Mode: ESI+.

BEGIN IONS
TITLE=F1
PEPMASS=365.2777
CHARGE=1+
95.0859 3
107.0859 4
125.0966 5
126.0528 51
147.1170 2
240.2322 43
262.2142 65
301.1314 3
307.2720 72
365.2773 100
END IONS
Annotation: [M+Na]+ of C19H38N2O3: Lauramidopropyl betaine, CCCCCCCCCCCC(=O)NCCC[N+](C)(C)CC(=O)[O-], or an isomer much like it. RT = 508 s.
Annotated peaks: m/z 95.0859 C7H11+; m/z 107.0859 C8H11+; m/z 125.0966 C8H13O+; m/z 126.0528 C4H9NNaO2+; m/z 240.2322 C15H30NO+; m/z 262.2142 C15H29NNaO+; m/z 307.2720 C17H36N2NaO+ (C2H2O2 lost); m/z 365.2773 precursor
Possible structures for C19H38N2O3 [M+Na]+ (probability): Lauramidopropyl betaine, CCCCCCCCCCCC(=O)NCCC[N+](C)(C)CC(=O)[O-]: 0.92; none of these: 0.08

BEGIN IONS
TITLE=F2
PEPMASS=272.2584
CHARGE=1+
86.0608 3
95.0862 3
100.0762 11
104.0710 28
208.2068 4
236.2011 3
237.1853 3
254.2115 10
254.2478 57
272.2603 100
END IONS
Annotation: Ion C16H34NO2+, likely [M+H]+ of C16H33NO2; structure open. RT = 541 s.
Annotated peaks: m/z 86.0608 C4H8NO+; m/z 95.0862 C7H11+; m/z 100.0762 C5H10NO+; m/z 104.0710 C4H10NO2+; m/z 208.2068 C14H26N+ (C2H8O2 lost); m/z 254.2478 C16H32NO+ (H2O lost); m/z 272.2603 precursor

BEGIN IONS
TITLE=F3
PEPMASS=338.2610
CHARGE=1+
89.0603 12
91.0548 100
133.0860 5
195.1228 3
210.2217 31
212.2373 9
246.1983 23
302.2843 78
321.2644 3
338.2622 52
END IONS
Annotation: Ion formula C21H37ClN+; adduct and structure open. Class: Benzene and substituted derivatives. RT = 598 s.
Annotated peaks: m/z 91.0548 C7H7+; m/z 210.2217 C14H28N+; m/z 212.2373 C14H30N+; m/z 246.1983 C14H29ClN+ (C7H8 lost); m/z 302.2843 C21H36N+ (HCl lost); m/z 338.2622 precursor

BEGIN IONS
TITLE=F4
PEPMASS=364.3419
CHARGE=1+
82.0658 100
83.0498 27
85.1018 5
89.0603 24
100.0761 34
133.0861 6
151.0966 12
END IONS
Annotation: Ion formula C20H46NO4+; adduct and structure open. Class: Organooxygen compounds. RT = 675 s.
Annotated peaks: m/z 83.0498 C5H7O+; m/z 85.1018 C6H13+; m/z 151.0966 C6H15O4+

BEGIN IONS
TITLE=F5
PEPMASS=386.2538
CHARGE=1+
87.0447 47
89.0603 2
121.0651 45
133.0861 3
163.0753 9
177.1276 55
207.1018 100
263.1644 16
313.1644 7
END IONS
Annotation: Ion formula C20H36NO6+; adduct and structure open. RT = 520 s.
Annotated peaks: m/z 87.0447 C4H7O2+; m/z 121.0651 C8H9O+; m/z 163.0753 C10H11O2+; m/z 177.1276 C12H17O+; m/z 207.1018 C12H15O3+; m/z 313.1644 C16H25O6+ (C4H11N lost)

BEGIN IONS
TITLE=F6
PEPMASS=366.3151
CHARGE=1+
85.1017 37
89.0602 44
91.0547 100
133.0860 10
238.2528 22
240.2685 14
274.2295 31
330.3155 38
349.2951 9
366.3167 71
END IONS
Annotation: Ion formula C26H40N+; adduct and structure open. RT = 630 s.
Annotated peaks: m/z 85.1017 C6H13+; m/z 91.0547 C7H7+; m/z 238.2528 C16H32N+; m/z 240.2685 C16H34N+; m/z 366.3167 precursor

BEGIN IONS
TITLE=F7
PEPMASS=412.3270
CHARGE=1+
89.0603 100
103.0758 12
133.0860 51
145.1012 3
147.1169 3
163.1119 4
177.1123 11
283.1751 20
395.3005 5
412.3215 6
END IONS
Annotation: Ion C20H46NO7+, likely [M+NH4]+ of C20H42O7; structure open. RT = 568 s.
Annotated peaks: m/z 89.0603 C4H9O2+; m/z 103.0758 C5H11O2+; m/z 133.0860 C6H13O3+; m/z 177.1123 C8H17O4+; m/z 283.1751 C12H27O7+; m/z 395.3005 C20H43O7+ (NH3 lost)
Possible structures for C20H42O7 [M+NH4]+ (probability): CCCCCCCCOCCOCCOCCOCCOCCOCCO: 0.43; CCCCC(CC)COCCOCCOCCOCCOCCOCCO: 0.03; none of these: 0.54

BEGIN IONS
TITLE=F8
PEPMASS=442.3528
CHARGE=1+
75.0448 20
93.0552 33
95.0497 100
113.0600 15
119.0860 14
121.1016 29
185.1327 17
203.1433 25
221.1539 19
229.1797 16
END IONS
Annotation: Ion formula C25H48NO5+; adduct and structure open. RT = 660 s.
Annotated peaks: m/z 75.0448 C3H7O2+; m/z 93.0552 C3H9O3+; m/z 95.0497 C6H7O+; m/z 113.0600 C6H9O2+; m/z 119.0860 C9H11+; m/z 121.1016 C9H13+; m/z 185.1327 C14H17+; m/z 203.1433 C14H19O+; m/z 221.1539 C14H21O2+; m/z 229.1797 C13H25O3+

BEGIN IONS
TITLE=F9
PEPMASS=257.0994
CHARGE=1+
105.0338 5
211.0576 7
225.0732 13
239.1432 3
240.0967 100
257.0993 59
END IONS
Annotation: Ion C16H17OS+, likely [M+H]+ of C16H16OS; structure open. RT = 582 s.
Annotated peaks: m/z 105.0338 C7H5O+; m/z 211.0576 C14H11S+ (C2H6O lost); m/z 225.0732 C15H13S+ (CH4O lost); m/z 240.0967 C16H16S+•; m/z 257.0993 precursor
Possible structures for C16H16OS [M+H]+ (probability): 3-ethyl-8-methyl-6H-benzo[c]thiochromene 5-oxide, CCc1ccc2c(c1)S(=O)Cc1cc(C)ccc1-2: 0.04; 2,9,9-trimethylthioxanthene 10-oxide, Cc1ccc2c(c1)C(C)(C)c1ccccc1S2=O: 0.03; CCc1ccc2c(c1)S(=O)c1cc(CC)ccc1-2 (in silico): 0.03; none of these: 0.90

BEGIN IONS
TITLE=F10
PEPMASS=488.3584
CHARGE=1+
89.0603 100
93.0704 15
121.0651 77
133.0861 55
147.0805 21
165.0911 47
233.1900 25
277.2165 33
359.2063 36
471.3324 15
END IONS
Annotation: Ion formula C26H50NO7+; adduct and structure open. RT = 621 s.
Annotated peaks: m/z 93.0704 C7H9+; m/z 121.0651 C8H9O+; m/z 147.0805 C10H11O+; m/z 165.0911 C10H13O2+; m/z 233.1900 C16H25O+; m/z 359.2063 C18H31O7+; m/z 471.3324 C26H47O7+ (NH3 lost)

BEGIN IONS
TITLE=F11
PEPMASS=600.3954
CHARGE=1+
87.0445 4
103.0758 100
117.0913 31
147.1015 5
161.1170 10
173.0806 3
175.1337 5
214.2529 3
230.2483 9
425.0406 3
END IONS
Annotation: Ion C28H58NO12+, likely [M+NH4]+ of C28H54O12; structure open. RT = 566 s.
Annotated peaks: m/z 103.0758 C5H11O2+; m/z 117.0913 C6H13O2+; m/z 147.1015 C7H15O3+; m/z 161.1170 C8H17O3+; m/z 175.1337 C9H19O3+; m/z 230.2483 C14H32NO+

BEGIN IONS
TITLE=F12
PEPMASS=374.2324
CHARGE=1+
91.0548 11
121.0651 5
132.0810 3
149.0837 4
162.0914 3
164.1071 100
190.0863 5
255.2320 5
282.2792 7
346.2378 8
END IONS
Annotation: Best ion formula, uncertain: C22H32NO4+. RT = 605 s.
Annotated peaks: m/z 91.0548 C7H7+; m/z 121.0651 C8H9O+; m/z 164.1071 C10H14NO+; m/z 190.0863 C11H12NO2+; m/z 346.2378 C21H32NO3+ (CO lost)

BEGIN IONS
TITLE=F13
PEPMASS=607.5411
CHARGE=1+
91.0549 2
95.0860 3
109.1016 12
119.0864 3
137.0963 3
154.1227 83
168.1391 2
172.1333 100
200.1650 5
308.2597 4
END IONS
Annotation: Level 4: C37H71N2O4+. RT = 734 s.
Annotated peaks: m/z 109.1016 C8H13+; m/z 154.1227 C9H16NO+; m/z 172.1333 C9H18NO2+; m/z 200.1650 C11H22NO2+; m/z 308.2597 C19H34NO2+

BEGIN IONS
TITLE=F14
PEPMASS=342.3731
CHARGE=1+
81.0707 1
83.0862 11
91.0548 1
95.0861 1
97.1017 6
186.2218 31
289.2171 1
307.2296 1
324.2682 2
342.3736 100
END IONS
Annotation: Ion formula C22H48NO+; adduct and structure open. RT = 603 s.
Annotated peaks: m/z 81.0707 C6H9+; m/z 83.0862 C6H11+; m/z 97.1017 C7H13+; m/z 186.2218 C12H28N+; m/z 342.3736 precursor
Possible structures for C22H48NO [M]+ (probability): CCCCCCCCCC[N+](C)(C)CCCCCCCCCCO (in silico): 0.13; decyl-(2-hydroxydecyl)-dimethylazanium, CCCCCCCCCC[N+](C)(C)CC(O)CCCCCCCC: 0.08; none of these: 0.79

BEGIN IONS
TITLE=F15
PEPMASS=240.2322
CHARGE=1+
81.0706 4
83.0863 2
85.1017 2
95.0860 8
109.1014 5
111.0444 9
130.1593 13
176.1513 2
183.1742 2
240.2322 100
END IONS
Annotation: Ion formula C15H30NO+; adduct and structure open. RT = 515 s.
Annotated peaks: m/z 81.0706 C6H9+; m/z 83.0863 C6H11+; m/z 85.1017 C6H13+; m/z 95.0860 C7H11+; m/z 109.1014 C8H13+; m/z 130.1593 C8H20N+; m/z 183.1742 C12H23O+ (C3H7N lost); m/z 240.2322 precursor

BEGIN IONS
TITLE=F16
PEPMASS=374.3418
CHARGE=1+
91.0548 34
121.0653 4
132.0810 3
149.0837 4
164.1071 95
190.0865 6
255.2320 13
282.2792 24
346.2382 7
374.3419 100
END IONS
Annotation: Ion C25H44NO+, likely [M+H]+ of C25H43NO; structure open. RT = 603 s.
Annotated peaks: m/z 91.0548 C7H7+; m/z 121.0653 C8H9O+; m/z 164.1071 C10H14NO+; m/z 282.2792 C18H36NO+ (C7H8 lost); m/z 374.3419 precursor

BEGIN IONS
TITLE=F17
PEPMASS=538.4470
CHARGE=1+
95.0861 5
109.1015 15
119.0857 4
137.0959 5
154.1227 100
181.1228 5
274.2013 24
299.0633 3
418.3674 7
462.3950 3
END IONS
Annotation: Ion formula C32H60NO5+; adduct and structure open. RT = 702 s.
Annotated peaks: m/z 95.0861 C7H11+; m/z 109.1015 C8H13+; m/z 119.0857 C9H11+; m/z 137.0959 C9H13O+; m/z 154.1227 C9H16NO+; m/z 181.1228 C11H17O2+; m/z 274.2013 C14H28NO4+

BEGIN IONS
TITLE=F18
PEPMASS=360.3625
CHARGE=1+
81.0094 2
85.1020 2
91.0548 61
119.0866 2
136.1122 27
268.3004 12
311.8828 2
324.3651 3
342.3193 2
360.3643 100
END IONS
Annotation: Ion formula C25H46N+; adduct and structure open. RT = 684 s.
Annotated peaks: m/z 91.0548 C7H7+; m/z 119.0866 C9H11+; m/z 136.1122 C9H14N+; m/z 268.3004 C18H38N+ (C7H8 lost); m/z 360.3643 precursor

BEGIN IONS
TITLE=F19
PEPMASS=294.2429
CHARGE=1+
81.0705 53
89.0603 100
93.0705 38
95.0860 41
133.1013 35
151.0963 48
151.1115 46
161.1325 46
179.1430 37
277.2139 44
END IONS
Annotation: Ion formula C18H32NO2+; adduct and structure open. RT = 598 s.
Annotated peaks: m/z 81.0705 C6H9+; m/z 93.0705 C7H9+; m/z 95.0860 C7H11+; m/z 133.1013 C10H13+; m/z 151.1115 C10H15O+; m/z 161.1325 C12H17+; m/z 179.1430 C12H19O+

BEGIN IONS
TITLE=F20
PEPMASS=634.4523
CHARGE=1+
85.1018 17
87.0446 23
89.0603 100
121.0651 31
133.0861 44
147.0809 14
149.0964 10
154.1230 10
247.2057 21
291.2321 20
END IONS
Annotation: Ion formula C33H64NO10+; adduct and structure open. RT = 637 s.
Annotated peaks: m/z 85.1018 C6H13+; m/z 87.0446 C4H7O2+; m/z 89.0603 C4H9O2+; m/z 121.0651 C8H9O+; m/z 133.0861 C6H13O3+; m/z 147.0809 C10H11O+; m/z 149.0964 C10H13O+; m/z 154.1230 C9H16NO+; m/z 247.2057 C17H27O+; m/z 291.2321 C19H31O2+

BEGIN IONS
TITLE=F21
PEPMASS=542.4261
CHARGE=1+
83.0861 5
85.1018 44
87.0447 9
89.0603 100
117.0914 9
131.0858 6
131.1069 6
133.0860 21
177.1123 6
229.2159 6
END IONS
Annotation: Ion C27H60NO9+, likely [M+NH4]+ of C27H56O9; structure open. RT = 626 s.
Annotated peaks: m/z 83.0861 C6H11+; m/z 85.1018 C6H13+; m/z 87.0447 C4H7O2+; m/z 89.0603 C4H9O2+; m/z 117.0914 C6H13O2+; m/z 131.0858 C10H11+; m/z 131.1069 C7H15O2+; m/z 133.0860 C6H13O3+; m/z 177.1123 C8H17O4+; m/z 229.2159 C14H29O2+

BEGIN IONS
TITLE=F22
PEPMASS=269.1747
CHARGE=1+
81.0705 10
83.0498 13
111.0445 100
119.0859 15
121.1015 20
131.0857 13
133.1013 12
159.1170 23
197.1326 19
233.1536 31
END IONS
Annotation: Ion C15H25O4+, likely [M+H]+ of C15H24O4; structure open. RT = 505 s.
Annotated peaks: m/z 81.0705 C6H9+; m/z 83.0498 C5H7O+; m/z 111.0445 C6H7O2+; m/z 119.0859 C9H11+; m/z 121.1015 C9H13+; m/z 131.0857 C10H11+; m/z 133.1013 C10H13+; m/z 159.1170 C12H15+; m/z 197.1326 C15H17+ (H8O4 lost); m/z 233.1536 C15H21O2+ (2 H2O lost)

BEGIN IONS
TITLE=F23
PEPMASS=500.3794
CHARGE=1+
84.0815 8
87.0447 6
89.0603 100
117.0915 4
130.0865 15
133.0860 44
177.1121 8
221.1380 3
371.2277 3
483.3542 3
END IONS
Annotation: Ion C24H54NO9+, likely [M+NH4]+ of C24H50O9; structure open. Class: Organooxygen compounds. RT = 573 s.
Annotated peaks: m/z 87.0447 C4H7O2+; m/z 89.0603 C4H9O2+; m/z 117.0915 C6H13O2+; m/z 133.0860 C6H13O3+; m/z 177.1121 C8H17O4+
Possible structures for C24H50O9 [M+NH4]+ (probability): CCCCCCCCOCCOCCOCCOCCOCCOCCOCCOCCO: 0.47; CCCCC(CC)COCCOCCOCCOCCOCCOCCOCCOCCO: 0.05; none of these: 0.48

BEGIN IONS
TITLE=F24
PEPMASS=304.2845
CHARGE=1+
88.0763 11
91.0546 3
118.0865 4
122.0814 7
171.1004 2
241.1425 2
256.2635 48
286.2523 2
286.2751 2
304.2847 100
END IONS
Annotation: Ion formula C17H38NO3+; adduct and structure open. RT = 573 s.
Annotated peaks: m/z 88.0763 C4H10NO+; m/z 91.0546 C7H7+; m/z 118.0865 C5H12NO2+; m/z 122.0814 C4H12NO3+; m/z 256.2635 C16H34NO+ (CH4O2 lost); m/z 286.2751 C17H36NO2+ (H2O lost); m/z 304.2847 precursor

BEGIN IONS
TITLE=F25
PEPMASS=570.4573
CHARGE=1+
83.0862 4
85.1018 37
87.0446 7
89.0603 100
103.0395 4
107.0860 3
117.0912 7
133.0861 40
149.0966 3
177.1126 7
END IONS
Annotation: Ion C29H64NO9+, likely [M+NH4]+ of C29H60O9; structure open. RT = 647 s.
Annotated peaks: m/z 83.0862 C6H11+; m/z 85.1018 C6H13+; m/z 87.0446 C4H7O2+; m/z 89.0603 C4H9O2+; m/z 103.0395 C4H7O3+; m/z 117.0912 C6H13O2+; m/z 133.0861 C6H13O3+; m/z 177.1126 C8H17O4+
Possible structures for C29H60O9 [M+NH4]+ (probability): CCCCCCCCCCCCCOCCOCCOCCOCCOCCOCCOCCOCCO: 0.30; CC(C)CCCCCCCCCCOCCOCCOCCOCCOCCOCCOCCOCCO: 0.07; none of these: 0.63

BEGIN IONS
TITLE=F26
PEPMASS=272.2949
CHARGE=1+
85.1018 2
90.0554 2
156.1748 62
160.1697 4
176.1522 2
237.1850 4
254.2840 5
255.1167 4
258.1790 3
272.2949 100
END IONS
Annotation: Ion formula C17H38NO+; adduct and structure open. RT = 592 s.
Annotated peaks: m/z 156.1748 C10H22N+; m/z 160.1697 C9H22NO+; m/z 254.2840 C17H36N+ (H2O lost); m/z 272.2949 precursor

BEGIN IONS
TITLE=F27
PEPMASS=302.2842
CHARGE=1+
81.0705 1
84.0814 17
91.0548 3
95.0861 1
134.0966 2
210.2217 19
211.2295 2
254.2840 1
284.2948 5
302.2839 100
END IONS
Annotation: Ion formula C21H36N+; adduct and structure open. RT = 602 s.
Annotated peaks: m/z 81.0705 C6H9+; m/z 84.0814 C5H10N+; m/z 91.0548 C7H7+; m/z 95.0861 C7H11+; m/z 134.0966 C9H12N+; m/z 210.2217 C14H28N+ (C7H8 lost); m/z 302.2839 precursor

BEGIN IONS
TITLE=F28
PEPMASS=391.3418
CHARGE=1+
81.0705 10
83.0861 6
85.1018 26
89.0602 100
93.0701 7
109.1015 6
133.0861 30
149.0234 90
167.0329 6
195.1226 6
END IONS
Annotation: Ion formula C22H47O5+; adduct and structure open. RT = 678 s.
Annotated peaks: m/z 81.0705 C6H9+; m/z 83.0861 C6H11+; m/z 85.1018 C6H13+; m/z 93.0701 C7H9+; m/z 109.1015 C8H13+; m/z 195.1226 C8H19O5+

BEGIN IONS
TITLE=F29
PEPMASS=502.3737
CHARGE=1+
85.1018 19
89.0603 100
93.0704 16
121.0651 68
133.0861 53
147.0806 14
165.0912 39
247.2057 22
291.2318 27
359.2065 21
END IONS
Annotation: Ion formula C27H52NO7+; adduct and structure open. Class: Benzene and substituted derivatives. RT = 637 s.
Annotated peaks: m/z 85.1018 C6H13+; m/z 93.0704 C7H9+; m/z 121.0651 C8H9O+; m/z 147.0806 C10H11O+; m/z 165.0912 C10H13O2+; m/z 247.2057 C17H27O+; m/z 359.2065 C18H31O7+

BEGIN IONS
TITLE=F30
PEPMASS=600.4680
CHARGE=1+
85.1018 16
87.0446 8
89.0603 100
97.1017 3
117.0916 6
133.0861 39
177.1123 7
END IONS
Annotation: Formula C30H62O10, ion [M+NH4]+. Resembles Polidocanol (C(CCCCCC)CCCCCOCCOCCOCCOCCOCCOCCOCCOCCOCCO) but not peak for peak; possibly an isomer. The spectrum does not place double bonds or branches. RT = 645 s.
Annotated peaks: m/z 85.1018 C6H13+; m/z 87.0446 C4H7O2+; m/z 89.0603 C4H9O2+; m/z 97.1017 C7H13+; m/z 117.0916 C6H13O2+; m/z 133.0861 C6H13O3+; m/z 177.1123 C8H17O4+

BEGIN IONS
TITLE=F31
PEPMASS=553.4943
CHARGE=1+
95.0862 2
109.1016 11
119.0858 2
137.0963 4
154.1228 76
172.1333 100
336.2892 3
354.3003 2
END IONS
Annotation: C33H65N2O4+ fits the precursor and fragments; [M+H]+ of C33H64N2O4. Structure not assigned. RT = 693 s.
Annotated peaks: m/z 109.1016 C8H13+; m/z 154.1228 C9H16NO+; m/z 172.1333 C9H18NO2+

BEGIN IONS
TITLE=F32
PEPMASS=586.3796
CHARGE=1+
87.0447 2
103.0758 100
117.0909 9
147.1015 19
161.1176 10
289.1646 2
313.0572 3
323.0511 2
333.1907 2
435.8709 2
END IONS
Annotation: Ion C27H56NO12+, likely [M+NH4]+ of C27H52O12; structure open. RT = 531 s.
Annotated peaks: m/z 103.0758 C5H11O2+; m/z 117.0909 C6H13O2+; m/z 147.1015 C7H15O3+; m/z 161.1176 C8H17O3+

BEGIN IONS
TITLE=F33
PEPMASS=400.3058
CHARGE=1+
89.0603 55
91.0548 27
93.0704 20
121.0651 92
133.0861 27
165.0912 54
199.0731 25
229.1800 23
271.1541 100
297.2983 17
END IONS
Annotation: Ion formula C22H42NO5+; adduct and structure open. RT = 622 s.
Annotated peaks: m/z 91.0548 C7H7+; m/z 93.0704 C7H9+; m/z 121.0651 C8H9O+; m/z 165.0912 C10H13O2+; m/z 229.1800 C13H25O3+; m/z 271.1541 C14H23O5+

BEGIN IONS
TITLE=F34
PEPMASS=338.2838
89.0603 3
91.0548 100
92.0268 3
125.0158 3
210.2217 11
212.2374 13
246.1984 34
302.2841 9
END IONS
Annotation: Unknown. RT = 607 s

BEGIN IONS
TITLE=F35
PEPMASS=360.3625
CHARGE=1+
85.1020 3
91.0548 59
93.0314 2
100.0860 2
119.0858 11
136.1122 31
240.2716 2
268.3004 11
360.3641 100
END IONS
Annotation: Ion formula C25H46N+; adduct and structure open. RT = 719 s.
Annotated peaks: m/z 85.1020 C6H13+; m/z 91.0548 C7H7+; m/z 119.0858 C9H11+; m/z 136.1122 C9H14N+; m/z 268.3004 C18H38N+ (C7H8 lost); m/z 360.3641 precursor

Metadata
Source given for the study: environmental samples
Instrument: Q Exactive
Preparation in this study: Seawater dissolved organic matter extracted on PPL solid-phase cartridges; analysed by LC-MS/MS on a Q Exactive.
Sample: extract: PPL solid phase extraction; material: seawater dissolved organic matter (PPL extract); setting: coastal survey (MBHUI)
Project: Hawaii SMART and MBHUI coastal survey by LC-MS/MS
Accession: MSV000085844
